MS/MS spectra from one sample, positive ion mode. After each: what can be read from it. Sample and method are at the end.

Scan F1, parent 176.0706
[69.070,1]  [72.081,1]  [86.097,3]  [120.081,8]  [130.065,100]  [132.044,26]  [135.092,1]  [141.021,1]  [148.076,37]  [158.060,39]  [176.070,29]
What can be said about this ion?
Ion C10H10NO2+, likely [M+H]+ of C10H9NO2; structure open. Estimated probability 0.93. RT 339 s.
Peak assignments: m/z 120.081 C8H10N+ (C2O2 lost) | m/z 130.065 C9H8N+ (CH2O2 lost) | m/z 132.044 C8H6NO+ (C2H4O lost) | m/z 148.076 C9H10NO+ (CO lost) | m/z 158.060 C10H8NO+ (H2O lost) | m/z 176.070 C10H10NO2+ (precursor)

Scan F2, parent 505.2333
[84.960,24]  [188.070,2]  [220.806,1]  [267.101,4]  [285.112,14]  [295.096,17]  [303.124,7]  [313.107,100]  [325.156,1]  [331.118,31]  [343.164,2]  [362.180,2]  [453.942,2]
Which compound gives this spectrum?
Unassigned. RT 409 s.

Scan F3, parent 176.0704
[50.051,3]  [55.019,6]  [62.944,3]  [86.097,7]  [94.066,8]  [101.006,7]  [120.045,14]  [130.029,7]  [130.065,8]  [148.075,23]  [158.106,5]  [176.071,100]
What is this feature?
The ion is C10H10NO2+. Estimated probability 1.00. RT 507 s.
Peak assignments: m/z 55.019 C3H3O+ | m/z 94.066 C6H8N+ (C4H2O2 lost) | m/z 120.045 C7H6NO+ (C3H4O lost) | m/z 130.065 C9H8N+ (CH2O2 lost) | m/z 148.075 C9H10NO+ (CO lost) | m/z 176.071 C10H10NO2+ (precursor)
Structure candidates, most likely first: 4-Anilino-4-oxobutanoic acid, O=C(O)CCC(=O)Nc1ccccc1 as [M+H-H2O]+, p=0.30 | 1-phenylpyrrolidine-2,5-dione, O=C1CCC(=O)N1c1ccccc1 as [M+H]+, p=0.14 | something else, p=0.56

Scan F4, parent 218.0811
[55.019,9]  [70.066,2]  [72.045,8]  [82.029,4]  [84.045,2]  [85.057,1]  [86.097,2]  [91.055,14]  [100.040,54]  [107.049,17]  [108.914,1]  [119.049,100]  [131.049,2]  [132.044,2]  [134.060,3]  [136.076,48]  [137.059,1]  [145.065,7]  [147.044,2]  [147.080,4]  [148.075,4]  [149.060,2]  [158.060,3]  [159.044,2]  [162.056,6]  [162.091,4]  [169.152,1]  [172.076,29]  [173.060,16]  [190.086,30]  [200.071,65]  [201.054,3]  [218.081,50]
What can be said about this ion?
The ion is C12H12NO3+. Estimated probability 1.00. RT 437 s.
Peak assignments: m/z 55.019 C3H3O+ | m/z 72.045 C3H6NO+ | m/z 91.055 C7H7+ | m/z 100.040 C4H6NO2+ | m/z 107.049 C7H7O+ | m/z 119.049 C8H7O+ (C4H5NO2 lost) | m/z 136.076 C8H10NO+ (C4H2O2 lost) | m/z 145.065 C10H9O+ (C2H3NO2 lost) | m/z 148.075 C9H10NO+ (C3H2O2 lost) | m/z 162.056 C9H8NO2+ (C3H4O lost) | m/z 172.076 C11H10NO+ (CH2O2 lost) | m/z 173.060 C11H9O2+ (CH3NO lost) | m/z 190.086 C11H12NO2+ (CO lost) | m/z 200.071 C12H10NO2+ (H2O lost) | m/z 218.081 C12H12NO3+ (precursor)

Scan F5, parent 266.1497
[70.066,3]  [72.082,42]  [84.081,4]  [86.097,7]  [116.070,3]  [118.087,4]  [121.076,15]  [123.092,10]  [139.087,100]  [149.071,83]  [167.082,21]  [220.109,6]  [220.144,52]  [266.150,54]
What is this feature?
Ion C13H20N3O3+, likely [M+H]+ of C13H19N3O3; structure open. Class: Carboxylic acids and derivatives. Estimated probability 0.75. RT 422 s.
Peak assignments: m/z 72.082 C4H10N+ | m/z 84.081 C5H10N+ | m/z 86.097 C5H12N+ | m/z 118.087 C5H12NO2+ | m/z 121.076 C7H9N2+ | m/z 123.092 C7H11N2+ | m/z 139.087 C7H11N2O+ | m/z 149.071 C8H9N2O+ | m/z 167.082 C8H11N2O2+ (C5H9NO lost) | m/z 220.109 C11H14N3O2+ (C2H6O lost) | m/z 220.144 C12H18N3O+ (CH2O2 lost) | m/z 266.150 C13H20N3O3+ (precursor)

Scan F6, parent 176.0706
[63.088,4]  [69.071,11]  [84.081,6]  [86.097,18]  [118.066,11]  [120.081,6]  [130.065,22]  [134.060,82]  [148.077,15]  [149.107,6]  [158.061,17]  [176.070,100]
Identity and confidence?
Ion C10H10NO2+, likely [M+H]+ of C10H9NO2; structure open. Estimated probability 0.79. RT 296 s.
Peak assignments: m/z 118.066 C8H8N+ (C2H2O2 lost) | m/z 120.081 C8H10N+ (C2O2 lost) | m/z 130.065 C9H8N+ (CH2O2 lost) | m/z 134.060 C8H8NO+ (C2H2O lost) | m/z 148.077 C9H10NO+ (CO lost) | m/z 158.061 C10H8NO+ (H2O lost) | m/z 176.070 C10H10NO2+ (precursor)

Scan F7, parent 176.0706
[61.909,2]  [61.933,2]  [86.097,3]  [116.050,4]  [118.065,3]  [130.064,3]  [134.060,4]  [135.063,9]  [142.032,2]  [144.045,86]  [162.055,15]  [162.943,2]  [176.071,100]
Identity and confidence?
The ion is C10H10NO2+. Class: Indoles and derivatives. Estimated probability 1.00. RT 406 s.
Peak assignments: m/z 116.050 C8H6N+ (C2H4O2 lost) | m/z 134.060 C8H8NO+ (C2H2O lost) | m/z 144.045 C9H6NO+ (CH4O lost) | m/z 162.055 C9H8NO2+ (CH2 lost) | m/z 176.071 C10H10NO2+ (precursor)

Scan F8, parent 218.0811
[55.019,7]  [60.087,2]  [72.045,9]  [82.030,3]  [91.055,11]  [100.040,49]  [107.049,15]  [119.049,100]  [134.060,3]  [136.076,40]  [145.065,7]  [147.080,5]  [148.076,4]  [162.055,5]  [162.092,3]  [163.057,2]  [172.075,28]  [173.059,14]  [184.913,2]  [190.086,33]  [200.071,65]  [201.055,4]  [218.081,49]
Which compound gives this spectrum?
The ion is C12H12NO3+. Estimated probability 1.00. RT 602 s.
Peak assignments: m/z 55.019 C3H3O+ | m/z 72.045 C3H6NO+ | m/z 91.055 C7H7+ | m/z 100.040 C4H6NO2+ | m/z 107.049 C7H7O+ | m/z 119.049 C8H7O+ (C4H5NO2 lost) | m/z 136.076 C8H10NO+ (C4H2O2 lost) | m/z 145.065 C10H9O+ (C2H3NO2 lost) | m/z 147.080 C10H11O+ (C2HNO2 lost) | m/z 162.055 C9H8NO2+ (C3H4O lost) | m/z 172.075 C11H10NO+ (CH2O2 lost) | m/z 173.059 C11H9O2+ (CH3NO lost) | m/z 190.086 C11H12NO2+ (CO lost) | m/z 200.071 C12H10NO2+ (H2O lost) | m/z 218.081 C12H12NO3+ (precursor)
Structure candidates for C12H13NO4 [M+H-H2O]+, most likely first: O=C1CCC(=O)N1CC(O)c1ccc(O)cc1 (in silico), p=0.08 | O=C(O)CCC(=O)NC=Cc1ccc(O)cc1 (in silico), p=0.06 | something else, p=0.86

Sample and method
Species: Caenorhabditis elegans
Instrument: Q Exactive HF
Material: spent medium (exo-metabolome)
Genotype: wild type (N2)
Method: MS2 acquisition: inc2
Project: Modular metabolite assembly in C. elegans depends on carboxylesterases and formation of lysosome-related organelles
